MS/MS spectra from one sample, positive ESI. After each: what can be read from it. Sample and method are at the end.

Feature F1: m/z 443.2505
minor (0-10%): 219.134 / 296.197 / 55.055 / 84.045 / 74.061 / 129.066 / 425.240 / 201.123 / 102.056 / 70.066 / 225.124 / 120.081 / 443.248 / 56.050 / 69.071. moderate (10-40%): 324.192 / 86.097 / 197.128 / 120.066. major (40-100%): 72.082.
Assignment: Likely formula C20H34N4O7 ([M+H]+, ion C20H35N4O7+). Retention time: 1.3 min.
Possible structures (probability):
- CCC(C)C(NC(=O)C1CCC(=O)N1)C(=O)NC(C(=O)NC(C(=O)O)C(C)O)C(C)C as [M+H]+ (in silico), p=17%
- CCC(C)C(NC(=O)C(N)CCC(=O)O)C(=O)NC(C(=O)NC(C(=O)O)C(C)O)C(C)C as [M+H-H2O]+ (in silico), p=3%
- none of these, p=80%
Peak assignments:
- 443.248 C20H35N4O7+ precursor
- 324.192 C16H26N3O4+
- 296.197 C15H26N3O3+
- 219.134 C9H19N2O4+
- 197.128 C10H17N2O2+
- 120.066 C4H10NO3+
- 86.097 C5H12N+
- 84.045 C4H6NO+
- 72.082 C4H10N+
- 55.055 C4H7+

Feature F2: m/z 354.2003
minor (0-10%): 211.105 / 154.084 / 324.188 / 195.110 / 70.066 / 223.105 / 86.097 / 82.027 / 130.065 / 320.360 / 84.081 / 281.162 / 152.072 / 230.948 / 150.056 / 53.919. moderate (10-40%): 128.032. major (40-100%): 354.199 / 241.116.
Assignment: Likely formula C15H29N3O5 ([M+Na]+, ion C15H29N3NaO5+). Retention time: 1.3 min.
Possible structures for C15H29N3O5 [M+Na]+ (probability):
- Ile-Ser-Ile, CCC(C)C(N)C(=O)NC(CO)C(=O)NC(C(=O)O)C(C)CC, p=12%
- none of these, p=88%
Peak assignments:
- 354.199 C15H29N3NaO5+ precursor
- 241.116 C9H18N2NaO4+
- 223.105 C9H16N2NaO3+
- 211.105 C8H16N2NaO3+
- 195.110 C8H16N2NaO2+
- 154.084 C6H13NNaO2+
- 128.032 C3H7NNaO3+
- 70.066 C4H8N+

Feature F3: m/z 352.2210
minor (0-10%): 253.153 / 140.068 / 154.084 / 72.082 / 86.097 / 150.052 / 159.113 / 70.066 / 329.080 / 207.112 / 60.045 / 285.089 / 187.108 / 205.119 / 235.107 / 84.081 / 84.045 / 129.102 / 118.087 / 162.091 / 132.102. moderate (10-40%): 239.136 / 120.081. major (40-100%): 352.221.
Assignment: Likely formula C16H31N3O4 ([M+Na]+, ion C16H31N3NaO4+). Retention time: 1.3 min.
Peak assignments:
- 352.221 C16H31N3NaO4+ precursor
- 253.153 C11H22N2NaO3+ (loss of C5H9NO)
- 239.136 C10H20N2NaO3+
- 187.108 C8H15N2O3+
- 162.091 C10H12NO+
- 159.113 C7H15N2O2+
- 154.084 C6H13NNaO2+
- 150.052 C6H9NNaO2+
- 140.068 C5H11NNaO2+
- 132.102 C6H14NO2+
- 129.102 C6H13N2O+
- 120.081 C8H10N+
- 118.087 C5H12NO2+
- 86.097 C5H12N+
- 84.081 C5H10N+
- 84.045 C4H6NO+
- 72.082 C4H10N+
- 70.066 C4H8N+
- 60.045 C2H6NO+

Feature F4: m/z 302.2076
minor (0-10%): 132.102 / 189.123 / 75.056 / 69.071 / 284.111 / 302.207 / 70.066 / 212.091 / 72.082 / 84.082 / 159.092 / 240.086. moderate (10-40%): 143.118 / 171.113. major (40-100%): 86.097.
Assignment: Likely formula C14H27N3O4 ([M+H]+, ion C14H28N3O4+). Retention time: 1.3 min.
Possible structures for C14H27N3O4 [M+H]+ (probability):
- Gly-Ile-Ile, CCC(C)C(NC(=O)C(NC(=O)CN)C(C)CC)C(=O)O, p=17%
- Gly-Leu-Ile, CCC(C)C(NC(=O)C(CC(C)C)NC(=O)CN)C(=O)O, p=5%
- Gly-Ile-Leu, CCC(C)C(NC(=O)CN)C(=O)NC(CC(C)C)C(=O)O, p=4%
- none of these, p=74%
Peak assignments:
- 302.207 C14H28N3O4+ precursor
- 189.123 C8H17N2O3+
- 171.113 C8H15N2O2+
- 143.118 C7H15N2O+
- 132.102 C6H14NO2+
- 86.097 C5H12N+
- 75.056 C2H7N2O+
- 69.071 C5H9+

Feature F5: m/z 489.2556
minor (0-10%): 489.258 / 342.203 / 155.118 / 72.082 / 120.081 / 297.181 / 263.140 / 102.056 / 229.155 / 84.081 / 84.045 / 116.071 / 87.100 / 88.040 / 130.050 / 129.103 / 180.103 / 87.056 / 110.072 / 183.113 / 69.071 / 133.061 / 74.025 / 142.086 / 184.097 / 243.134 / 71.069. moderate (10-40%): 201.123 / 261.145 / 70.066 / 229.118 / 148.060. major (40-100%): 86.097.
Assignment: Likely formula C21H36N4O9 ([M+H]+, ion C21H37N4O9+). Class: Polypeptides. Retention time: 1.3 min.
Peak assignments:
- 489.258 C21H37N4O9+ precursor
- 342.203 C16H28N3O5+
- 261.145 C11H21N2O5+
- 229.118 C10H17N2O4+
- 201.123 C9H17N2O3+
- 155.118 C8H15N2O+
- 148.060 C5H10NO4+
- 86.097 C5H12N+
- 72.082 C4H10N+
- 70.066 C4H8N+

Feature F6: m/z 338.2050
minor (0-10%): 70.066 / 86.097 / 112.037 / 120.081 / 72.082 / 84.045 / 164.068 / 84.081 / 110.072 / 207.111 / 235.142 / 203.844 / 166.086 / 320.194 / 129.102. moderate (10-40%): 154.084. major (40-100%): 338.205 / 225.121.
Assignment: Likely formula C15H29N3O4 ([M+Na]+, ion C15H29N3NaO4+). Retention time: 1.3 min.
Peak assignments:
- 338.205 C15H29N3NaO4+ precursor
- 225.121 C9H18N2NaO3+
- 164.068 C7H11NNaO2+
- 154.084 C6H13NNaO2+
- 120.081 C8H10N+
- 112.037 C3H7NNaO2+
- 86.097 C5H12N+
- 84.081 C5H10N+
- 84.045 C4H6NO+
- 72.082 C4H10N+
- 70.066 C4H8N+

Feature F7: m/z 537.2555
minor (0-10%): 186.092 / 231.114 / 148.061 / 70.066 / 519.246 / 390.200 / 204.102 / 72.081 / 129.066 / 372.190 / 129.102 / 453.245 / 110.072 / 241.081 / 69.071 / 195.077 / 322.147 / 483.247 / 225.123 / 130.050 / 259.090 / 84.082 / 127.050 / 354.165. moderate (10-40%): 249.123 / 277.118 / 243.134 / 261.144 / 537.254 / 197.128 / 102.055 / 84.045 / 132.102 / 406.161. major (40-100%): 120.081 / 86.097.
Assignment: Likely formula C25H36N4O9 ([M+H]+, ion C25H37N4O9+). Retention time: 1.3 min.
Possible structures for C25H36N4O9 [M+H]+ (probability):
- CCC(C)C(NC(=O)C(CCC(=O)O)NC(=O)C(CCC(=O)O)NC(=O)C(N)Cc1ccccc1)C(=O)O, p=11%
- CC(C)CC(NC(=O)C(CCC(=O)O)NC(=O)C(Cc1ccccc1)NC(=O)C(N)CCC(=O)O)C(=O)O (in silico), p=5%
- CCC(C)C(NC(=O)C(CCC(=O)O)NC(=O)C(Cc1ccccc1)NC(=O)C(N)CCC(=O)O)C(=O)O (in silico), p=3%
- CC(C)CC(NC(=O)C(CCC(=O)O)NC(=O)C(CCC(=O)O)NC(=O)C(N)Cc1ccccc1)C(=O)O (in silico), p=3%
- none of these, p=78%
Peak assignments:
- 537.254 C25H37N4O9+ precursor
- 519.246 C25H35N4O8+ (loss of H2O)
- 406.161 C19H24N3O7+
- 277.118 C14H17N2O4+
- 261.144 C11H21N2O5+
- 249.123 C13H17N2O3+
- 243.134 C11H19N2O4+
- 197.128 C10H17N2O2+
- 186.092 C12H12NO+
- 148.061 C5H10NO4+
- 132.102 C6H14NO2+
- 120.081 C8H10N+
- 102.055 C4H8NO2+
- 86.097 C5H12N+
- 84.045 C4H6NO+
- 70.066 C4H8N+

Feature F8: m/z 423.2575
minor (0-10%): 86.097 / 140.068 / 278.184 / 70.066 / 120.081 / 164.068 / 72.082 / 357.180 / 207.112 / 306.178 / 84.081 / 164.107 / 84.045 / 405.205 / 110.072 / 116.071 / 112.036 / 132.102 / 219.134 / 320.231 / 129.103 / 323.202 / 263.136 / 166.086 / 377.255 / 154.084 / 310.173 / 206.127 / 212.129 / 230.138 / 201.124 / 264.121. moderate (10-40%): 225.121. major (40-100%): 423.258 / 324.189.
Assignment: Likely formula C19H36N4O5 ([M+Na]+, ion C19H36N4NaO5+). Retention time: 1.3 min.
Peak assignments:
- 423.258 C19H36N4NaO5+ precursor
- 324.189 C14H27N3NaO4+ (loss of C5H9NO)
- 278.184 C13H25N3NaO2+
- 225.121 C9H18N2NaO3+
- 164.068 C7H11NNaO2+
- 140.068 C5H11NNaO2+
- 120.081 C8H10N+
- 86.097 C5H12N+
- 72.082 C4H10N+
- 70.066 C4H8N+

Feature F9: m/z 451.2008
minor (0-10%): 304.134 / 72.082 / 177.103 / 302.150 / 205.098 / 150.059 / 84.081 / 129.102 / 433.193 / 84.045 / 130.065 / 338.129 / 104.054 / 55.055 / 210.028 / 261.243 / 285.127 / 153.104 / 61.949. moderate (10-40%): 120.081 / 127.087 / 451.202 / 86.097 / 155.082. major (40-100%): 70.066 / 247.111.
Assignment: Likely formula C21H30N4O5S ([M+H]+, ion C21H31N4O5S+). Class: Polypeptides. Retention time: 1.3 min.
Possible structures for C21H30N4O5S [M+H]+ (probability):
- CSCCC(NC(=O)C1CCCN1C(=O)CNC(=O)C(N)Cc1ccccc1)C(=O)O (in silico), p=20%
- none of these, p=80%
Peak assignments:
- 451.202 C21H31N4O5S+ precursor
- 247.111 C10H19N2O3S+
- 155.082 C7H11N2O2+
- 127.087 C6H11N2O+
- 120.081 C8H10N+
- 86.097 C5H12N+
- 72.082 C4H10N+
- 70.066 C4H8N+

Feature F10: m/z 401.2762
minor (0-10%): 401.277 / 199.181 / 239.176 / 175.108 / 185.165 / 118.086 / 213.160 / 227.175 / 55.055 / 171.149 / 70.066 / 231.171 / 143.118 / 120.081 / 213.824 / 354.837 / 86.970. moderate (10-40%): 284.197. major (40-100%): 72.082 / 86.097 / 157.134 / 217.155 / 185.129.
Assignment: Likely formula C19H36N4O5 ([M+H]+, ion C19H37N4O5+). Class: Polypeptides. Retention time: 1.3 min.
Possible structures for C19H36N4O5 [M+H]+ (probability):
- CCC(C)C(NC(=O)C(C)N)C(=O)NC(C(=O)NC(C(=O)O)C(C)C)C(C)C, p=29%
- CC(C)CC(NC(=O)C(C)N)C(=O)NC(C(=O)NC(C(=O)O)C(C)C)C(C)C (in silico), p=3%
- none of these, p=68%
Peak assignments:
- 401.277 C19H37N4O5+ precursor
- 284.197 C14H26N3O3+
- 217.155 C10H21N2O3+
- 199.181 C11H23N2O+
- 185.129 C9H17N2O2+
- 157.134 C8H17N2O+
- 86.097 C5H12N+
- 72.082 C4H10N+

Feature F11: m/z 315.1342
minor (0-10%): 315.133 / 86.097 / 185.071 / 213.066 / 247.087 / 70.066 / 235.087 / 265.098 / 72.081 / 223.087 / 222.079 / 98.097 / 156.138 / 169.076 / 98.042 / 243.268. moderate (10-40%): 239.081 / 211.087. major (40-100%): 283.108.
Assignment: Likely formula C17H18N2O4 ([M+H]+, ion C17H19N2O4+). Retention time: 1.4 min.
Possible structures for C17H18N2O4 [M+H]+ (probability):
- COC(CC(=O)c1nccc2c1[nH]c1ccccc12)C(O)CO (in silico), p=18%
- none of these, p=82%
Peak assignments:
- 315.133 C17H19N2O4+ precursor
- 283.108 C16H15N2O3+ (loss of CH4O)
- 239.081 C14H11N2O2+ (loss of C3H8O2)
- 211.087 C13H11N2O+
- 185.071 C11H9N2O+
- 86.097 C5H12N+

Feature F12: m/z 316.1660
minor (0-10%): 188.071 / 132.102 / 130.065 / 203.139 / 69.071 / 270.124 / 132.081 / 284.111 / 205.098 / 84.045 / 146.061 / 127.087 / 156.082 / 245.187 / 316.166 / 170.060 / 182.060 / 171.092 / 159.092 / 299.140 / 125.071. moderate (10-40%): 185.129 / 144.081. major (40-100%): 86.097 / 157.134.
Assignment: Ion C17H22N3O3+; neutral C17H21N3O3, RDBE 9; structure open. Retention time: 1.4 min.
Peak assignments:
- 316.166 C17H22N3O3+ precursor
- 188.071 C11H10NO2+
- 185.129 C9H17N2O2+
- 157.134 C8H17N2O+
- 144.081 C10H10N+
- 132.102 C6H14NO2+
- 130.065 C9H8N+
- 86.097 C5H12N+

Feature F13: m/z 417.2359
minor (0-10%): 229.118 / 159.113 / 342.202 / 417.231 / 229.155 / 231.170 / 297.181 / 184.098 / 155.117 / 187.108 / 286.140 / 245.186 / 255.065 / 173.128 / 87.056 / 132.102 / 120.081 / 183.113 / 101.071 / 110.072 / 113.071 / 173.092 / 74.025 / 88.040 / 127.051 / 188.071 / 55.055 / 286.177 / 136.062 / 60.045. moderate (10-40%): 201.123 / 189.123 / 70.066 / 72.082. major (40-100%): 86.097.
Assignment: Likely formula C18H32N4O7 ([M+H]+, ion C18H33N4O7+). Retention time: 1.4 min.
Peak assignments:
- 417.231 C18H33N4O7+ precursor
- 229.118 C10H17N2O4+
- 201.123 C9H17N2O3+
- 189.123 C8H17N2O3+
- 159.113 C7H15N2O2+
- 86.097 C5H12N+
- 72.082 C4H10N+
- 70.066 C4H8N+

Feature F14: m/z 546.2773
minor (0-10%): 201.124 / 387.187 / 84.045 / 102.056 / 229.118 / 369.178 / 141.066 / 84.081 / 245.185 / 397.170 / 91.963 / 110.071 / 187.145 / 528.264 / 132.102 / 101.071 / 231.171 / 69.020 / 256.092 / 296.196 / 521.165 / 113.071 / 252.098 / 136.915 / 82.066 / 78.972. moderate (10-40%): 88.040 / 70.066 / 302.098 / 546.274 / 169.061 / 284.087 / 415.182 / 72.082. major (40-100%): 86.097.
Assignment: Likely formula C23H39N5O10 ([M+H]+, ion C23H40N5O10+). Retention time: 1.4 min.
Peak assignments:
- 546.274 C23H40N5O10+ precursor
- 415.182 C17H27N4O8+
- 387.187 C16H27N4O7+
- 369.178 C16H25N4O6+
- 302.098 C11H16N3O7+
- 201.124 C9H17N2O3+
- 169.061 C7H9N2O3+
- 141.066 C6H9N2O2+
- 102.056 C4H8NO2+
- 88.040 C3H6NO2+
- 86.097 C5H12N+
- 84.081 C5H10N+
- 84.045 C4H6NO+
- 72.082 C4H10N+
- 70.066 C4H8N+

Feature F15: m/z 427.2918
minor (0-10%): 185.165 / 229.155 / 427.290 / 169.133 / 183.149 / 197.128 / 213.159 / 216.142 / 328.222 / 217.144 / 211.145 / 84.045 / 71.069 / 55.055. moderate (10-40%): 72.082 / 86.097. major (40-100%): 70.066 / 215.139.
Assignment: Likely formula C21H38N4O5 ([M+H]+, ion C21H39N4O5+). Class: Polypeptides. Retention time: 1.4 min.
Possible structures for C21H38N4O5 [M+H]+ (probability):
- CC(C)CC(NC(=O)C(N)C(C)C)C(=O)N1CCCC1C(=O)NC(C(=O)O)C(C)C, p=15%
- CCC(C)C(NC(=O)C(N)C(C)C)C(=O)N1CCCC1C(=O)NC(C(=O)O)C(C)C (in silico), p=7%
- none of these, p=78%
Peak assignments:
- 427.290 C21H39N4O5+ precursor
- 229.155 C11H21N2O3+
- 215.139 C10H19N2O3+
- 185.165 C10H21N2O+
- 169.133 C9H17N2O+
- 86.097 C5H12N+
- 72.082 C4H10N+
- 70.066 C4H8N+

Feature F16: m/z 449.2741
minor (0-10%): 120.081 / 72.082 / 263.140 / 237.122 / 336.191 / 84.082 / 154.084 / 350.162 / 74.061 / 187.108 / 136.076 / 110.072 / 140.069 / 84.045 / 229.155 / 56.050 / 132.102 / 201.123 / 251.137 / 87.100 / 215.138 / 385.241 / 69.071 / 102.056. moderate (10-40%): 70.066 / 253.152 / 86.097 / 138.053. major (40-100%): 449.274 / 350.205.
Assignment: Likely formula C21H38N4O5 ([M+Na]+, ion C21H38N4NaO5+). Retention time: 1.4 min.
Peak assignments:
- 449.274 C21H38N4NaO5+ precursor
- 350.205 C16H29N3NaO4+ (loss of C5H9NO)
- 336.191 C15H27N3NaO4+
- 263.140 C14H19N2O3+
- 237.122 C10H18N2NaO3+
- 187.108 C8H15N2O3+
- 154.084 C6H13NNaO2+
- 138.053 C5H9NNaO2+
- 136.076 C8H10NO+
- 120.081 C8H10N+
- 110.072 C5H8N3+
- 86.097 C5H12N+
- 84.082 C5H10N+
- 74.061 C3H8NO+
- 72.082 C4H10N+
- 70.066 C4H8N+

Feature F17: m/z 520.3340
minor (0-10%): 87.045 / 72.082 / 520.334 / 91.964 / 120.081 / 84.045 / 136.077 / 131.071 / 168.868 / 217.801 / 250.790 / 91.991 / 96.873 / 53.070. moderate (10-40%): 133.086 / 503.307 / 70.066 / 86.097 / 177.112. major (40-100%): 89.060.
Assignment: The ion is C22H50NO12+. Retention time: 1.4 min.
Peak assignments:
- 520.334 C22H50NO12+ precursor
- 503.307 C22H47O12+ (loss of NH3)
- 177.112 C8H17O4+
- 133.086 C6H13O3+
- 89.060 C4H9O2+
- 87.045 C4H7O2+

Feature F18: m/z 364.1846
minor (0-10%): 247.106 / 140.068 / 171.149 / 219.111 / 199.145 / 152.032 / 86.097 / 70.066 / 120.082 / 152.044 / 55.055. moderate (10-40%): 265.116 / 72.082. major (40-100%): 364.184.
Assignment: Likely formula C16H27N3O5 ([M+Na]+, ion C16H27N3NaO5+). Retention time: 1.4 min.
Peak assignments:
- 364.184 C16H27N3NaO5+ precursor
- 265.116 C11H18N2NaO4+ (loss of C5H9NO)
- 247.106 C11H16N2NaO3+
- 219.111 C10H16N2NaO2+
- 199.145 C10H19N2O2+
- 171.149 C9H19N2O+
- 152.044 C4H7N3NaO2+
- 152.032 C5H7NNaO3+
- 140.068 C5H11NNaO2+
- 120.082 C8H10N+
- 86.097 C5H12N+
- 72.082 C4H10N+
- 70.066 C4H8N+

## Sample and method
Source: Solanum tuberosum
Mass spectrometer: Orbitrap
Extract: methanol with 1% acetic acid
Material: tuber skin (periderm)
